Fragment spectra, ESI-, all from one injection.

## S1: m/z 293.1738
89.022  67, 157.010  94, 220.145  167 (C14H20O2-•), 221.153  773 (C14H21O2- (loss of C3H4O2)), 236.104  1000 (C13H16O4-•),
249.184  70 (C16H25O2- (loss of CO2)), 293.175  524 (precursor)
Annotation: Composition C17H25O4-; not identified further. Elutes at 11.0 min. CE 25.

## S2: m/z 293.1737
110.932  46, 143.853  50, 156.146  47, 193.157  51, 220.145  164 (C14H20O2-•),
221.153  817 (C14H21O2- (loss of C3H4O2)), 236.104  1000 (C13H16O4-•), 249.183  51, 289.973  41, 293.174  311 (precursor)
Annotation: Ion C17H25O4-, likely [M-H]- of C17H26O4; structure open. Elutes at 10.4 min. CE 25.
Ranked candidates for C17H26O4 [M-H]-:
  CC(C)(C)C1=CC(O)(CCC(=O)O)C=C(C(C)(C)C)C1=O, p=0.36
  CCOC(=O)C1=CC(O)(C(C)(C)C)C(=O)C(C(C)(C)C)=C1, p=0.04
  (3,5-ditert-butyl-4-hydroxyphenyl) 3-hydroxypropanoate, CC(C)(C)c1cc(OC(=O)CCO)cc(C(C)(C)C)c1O, p=0.04
  other, p=0.56

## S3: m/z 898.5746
112.984  1000 (C2H2NaO4-), 226.846  19, 279.231  22, 283.262  12, 770.567  21
Annotation: Composition C46H86NNaO12P-; not identified further. This ion alone may not settle the call. Elutes at 10.4 min. CE 25.

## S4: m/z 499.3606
78.937  52, 110.926  52, 124.037  51, 125.095  866 (C8H13O-), 187.095  507 (C9H15O4-),
198.955  64, 243.122  473 (C12H19O5-), 255.231  1000 (C16H31O2-), 261.133  402 (C12H21O6-), 327.196  57,
457.115  57, 499.361  412 (precursor)
Annotation: Composition C28H51O7-; not identified further. Elutes at 10.6 min. CE 25.

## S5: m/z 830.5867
168.041  20, 224.067  19, 255.232  16, 279.231  1000 (C18H31O2-), 281.247  74 (C18H33O2-),
283.262  304 (C18H35O2-), 303.233  11, 307.262  43 (C20H35O2-), 508.336  47 (C25H51NO7P-), 770.407  19,
770.566  441 (C43H81NO8P- (loss of C2H4O2))
Annotation: Lipid: PC 18:0_18:2 (C44H84NO8P, [M+HCOO]-). Elutes at 10.6 min. CE 25.

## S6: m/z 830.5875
116.000  18, 162.036  24, 279.231  1000 (C18H31O2-), 281.246  60 (C18H33O2-), 283.263  304 (C18H35O2-),
307.262  22, 508.339  52, 770.564  414 (C43H81NO8P- (loss of C2H4O2))
Annotation: phosphatidylcholine; PC 18:0_18:2; C44H84NO8P; [M+HCOO]-. Double-bond positions are not determined. Elutes at 10.7 min. CE 25.

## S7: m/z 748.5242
115.910  25, 122.892  23, 196.037  27, 231.211  47 (C17H27-), 285.257  221 (C21H33-),
301.214  70 (C20H29O2-), 303.230  26, 329.246  1000 (C22H33O2-), 418.273  76, 436.281  233,
748.525  277 (precursor)
Annotation: Ion C43H75NO7P-, likely [M-H]- of C43H76NO7P; structure open. Elutes at 10.4 min. CE 25.

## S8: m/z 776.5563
156.966  31, 202.947  30, 229.195  63 (C17H25-), 283.241  444 (C21H31-), 327.231  1000 (C22H31O2-),
331.262  75 (C22H35O2-), 448.315  110 (C23H47NO5P-), 466.328  312, 776.555  565 (precursor)
Annotation: Lipid PE O-40:6 (C45H80NO7P, [M-H]-), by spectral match. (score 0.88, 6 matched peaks). Elutes at 11.0 min. CE 25.

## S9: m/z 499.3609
125.095  1000 (C8H13O-), 187.096  607 (C9H15O4-), 243.122  412 (C12H19O5-), 255.231  997 (C16H31O2-), 261.133  511 (C12H21O6-),
322.257  64, 342.807  69, 483.825  72, 499.362  423 (precursor)
Annotation: Composition C28H51O7-; not identified further. Elutes at 10.4 min. CE 25.

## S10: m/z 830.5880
144.882  37, 179.935  36, 279.231  1000 (C18H31O2-), 281.245  56, 283.263  279 (C18H35O2-),
420.509  31, 453.661  32, 508.345  49, 645.816  34, 770.567  467
Annotation: Lipid: PC 18:0_18:2 (C44H84NO8P, [M+HCOO]-). Elutes at 10.8 min. CE 25.

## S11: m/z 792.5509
283.262  396 (C18H35O2-), 285.255  222, 329.247  1000 (C22H33O2-), 473.758  43, 480.305  69 (C23H47NO7P-),
663.283  45, 751.055  43, 792.543  286 (precursor)
Annotation: Ion C45H79NO8P-, likely [M-H]- of C45H80NO8P; structure open. Elutes at 11.1 min. CE 25.

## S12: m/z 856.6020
144.878  14, 168.041  33, 279.230  61 (C18H31O2-), 283.262  344 (C18H35O2-), 305.246  1000 (C20H33O2-),
309.278  31, 372.034  15, 508.339  62 (C25H51NO7P-), 614.670  14, 622.143  14,
739.383  17, 796.581  449 (C45H83NO8P- (loss of C2H4O2))
Annotation: PC 18:0_20:3, C46H86NO8P, [M+HCOO]-; phosphatidylcholine by its class-specific fragments. Elutes at 10.6 min. CE 25.

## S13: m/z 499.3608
110.921  78, 125.096  841 (C8H13O-), 187.096  535 (C9H15O4-), 243.121  351 (C12H19O5-), 255.231  1000 (C16H31O2-),
261.133  507 (C12H21O6-), 319.395  69, 499.362  390 (precursor)
Annotation: Composition C28H51O7-; not identified further. Class: Glycerolipids. Elutes at 10.7 min. CE 25.

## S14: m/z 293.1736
157.011  35, 181.897  38, 216.953  38, 220.145  159 (C14H20O2-•), 221.153  738 (C14H21O2- (loss of C3H4O2)),
229.265  50, 236.104  1000 (C13H16O4-•), 249.182  39, 293.175  430 (precursor)
Annotation: Ion C17H25O4-, likely [M-H]- of C17H26O4; structure open. Elutes at 10.7 min. CE 25.
Ranked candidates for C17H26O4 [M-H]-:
  CC(C)(C)C1=CC(O)(CCC(=O)O)C=C(C(C)(C)C)C1=O, p=0.37
  CCOC(=O)C1=CC(O)(C(C)(C)C)C(=O)C(C(C)(C)C)=C1, p=0.04
  (3,5-ditert-butyl-4-hydroxyphenyl) 3-hydroxypropanoate, CC(C)(C)c1cc(OC(=O)CCO)cc(C(C)(C)C)c1O, p=0.04
  other, p=0.55

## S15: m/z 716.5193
140.010  22, 255.231  367 (C16H31O2-), 281.247  1000 (C18H33O2-), 434.267  12, 452.276  57 (C21H43NO7P-),
716.519  229 (precursor)
Annotation: [M-H]- of PE 16:0_18:1, C39H76NO8P (rule-based lipid annotation). Elutes at 10.4 min. CE 25.

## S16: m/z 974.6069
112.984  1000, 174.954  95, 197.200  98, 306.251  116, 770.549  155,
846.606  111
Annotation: Unassigned. Elutes at 11.1 min. CE 25.

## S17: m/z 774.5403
142.150  74, 147.112  59, 148.033  60, 229.195  67 (C17H25-), 283.241  384 (C21H31-),
327.231  1000 (C22H31O2-), 329.994  62, 446.301  76 (C23H45NO5P-), 464.310  290 (C23H47NO6P-), 774.542  411 (precursor)
Annotation: Composition C45H77NO7P-; not identified further. Elutes at 10.8 min. CE 25.

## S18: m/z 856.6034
84.866  13, 98.056  14, 111.848  15, 119.112  14, 121.839  15,
224.069  28, 231.270  21, 250.791  14, 260.977  14, 279.230  15,
283.262  327 (C18H35O2-), 305.246  1000 (C20H33O2-), 508.337  65 (C25H51NO7P-), 713.046  16, 748.668  18,
796.582  444 (C45H83NO8P- (loss of C2H4O2))
Annotation: Level 3: PC 18:0_20:3 | C46H86NO8P | [M+HCOO]-. Elutes at 10.9 min. CE 25.

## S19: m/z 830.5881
105.051  44, 111.070  45, 126.891  47, 279.231  1000 (C18H31O2-), 281.245  76,
283.263  277, 396.890  47, 508.340  79, 555.808  50, 770.565  476 (C43H81NO8P- (loss of C2H4O2))
Annotation: PC 18:0_18:2, C44H84NO8P, [M+HCOO]-; phosphatidylcholine by its class-specific fragments. Elutes at 10.9 min. CE 25.

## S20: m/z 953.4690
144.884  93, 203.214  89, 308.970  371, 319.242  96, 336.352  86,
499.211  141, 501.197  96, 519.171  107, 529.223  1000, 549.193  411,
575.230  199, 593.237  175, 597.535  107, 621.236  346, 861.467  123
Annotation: No annotation. Elutes at 10.6 min. CE 25.

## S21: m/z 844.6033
134.906  28, 149.990  31, 242.079  33, 262.983  35, 279.231  1000 (C18H31O2-),
281.248  39, 295.262  74 (C19H35O2-), 297.277  350 (C19H37O2-), 328.234  38, 331.264  72,
370.864  30, 462.305  33, 522.354  73 (C26H53NO7P-), 560.581  30, 776.549  112,
784.581  565 (C44H83NO8P- (loss of C2H4O2))
Annotation: phosphatidylcholine; PC 18:2_19:0; C45H86NO8P; [M+HCOO]-. Elutes at 10.8 min. CE 25.

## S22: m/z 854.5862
95.965  41, 168.041  66 (C4H11NO4P-), 283.262  410 (C18H35O2-), 300.109  39, 303.230  1000 (C20H31O2-),
508.336  92 (C25H51NO7P-), 727.888  56, 794.564  518 (C45H81NO8P- (loss of C2H4O2))
Annotation: Fragments are those of a phosphatidylcholine. Mass fits PC 18:0_20:4, C46H84NO8P, as [M+HCOO]-. Elutes at 10.4 min. CE 25.

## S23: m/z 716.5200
123.913  19, 140.010  21, 253.215  185 (C16H29O2-), 255.231  353 (C16H31O2-), 281.247  1000 (C18H33O2-),
283.262  65 (C18H35O2-), 450.042  19, 452.274  47 (C21H43NO7P-), 716.519  255 (precursor)
Annotation: Fragments are those of a phosphatidylethanolamine. Mass fits PE 16:0_18:1, C39H76NO8P, as [M-H]-. Elutes at 10.6 min. CE 25.

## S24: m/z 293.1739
144.898  33, 193.159  36, 214.109  31, 220.145  192 (C14H20O2-•), 221.153  739 (C14H21O2- (loss of C3H4O2)),
229.260  48, 229.283  34, 236.103  1000 (C13H16O4-•), 249.183  34, 249.215  33,
293.175  333 (precursor)
Annotation: Composition C17H25O4-; not identified further. Elutes at 10.5 min. CE 25.

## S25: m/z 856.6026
153.885  35, 168.042  30, 195.884  32, 283.263  348, 305.247  1000 (C20H33O2-),
395.713  31, 455.922  34, 498.836  41, 508.333  51, 796.582  436 (C45H83NO8P- (loss of C2H4O2))
Annotation: [M+HCOO]- of PC 18:0_20:3, C46H86NO8P (rule-based lipid annotation). Elutes at 11.0 min. CE 25.

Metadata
Source: Mus musculus
Mass spectrometer: Thermo Q Exactive Plus Orbitrap
Study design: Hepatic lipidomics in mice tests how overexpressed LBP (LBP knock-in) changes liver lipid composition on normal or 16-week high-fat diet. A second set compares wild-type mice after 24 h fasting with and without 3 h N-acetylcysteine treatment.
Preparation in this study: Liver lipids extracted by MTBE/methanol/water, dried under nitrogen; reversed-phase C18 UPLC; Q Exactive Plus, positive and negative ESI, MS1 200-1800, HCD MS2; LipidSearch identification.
Time: 16 weeks
Genotype: LBP overexpression knock-in (LBP KI/KI)
Method: negative mode, reversed phase C18
Material: liver
Treatment: normal diet
Title: Lipidomics study on the effect of LBP protein on hepatic lipid composition in mice
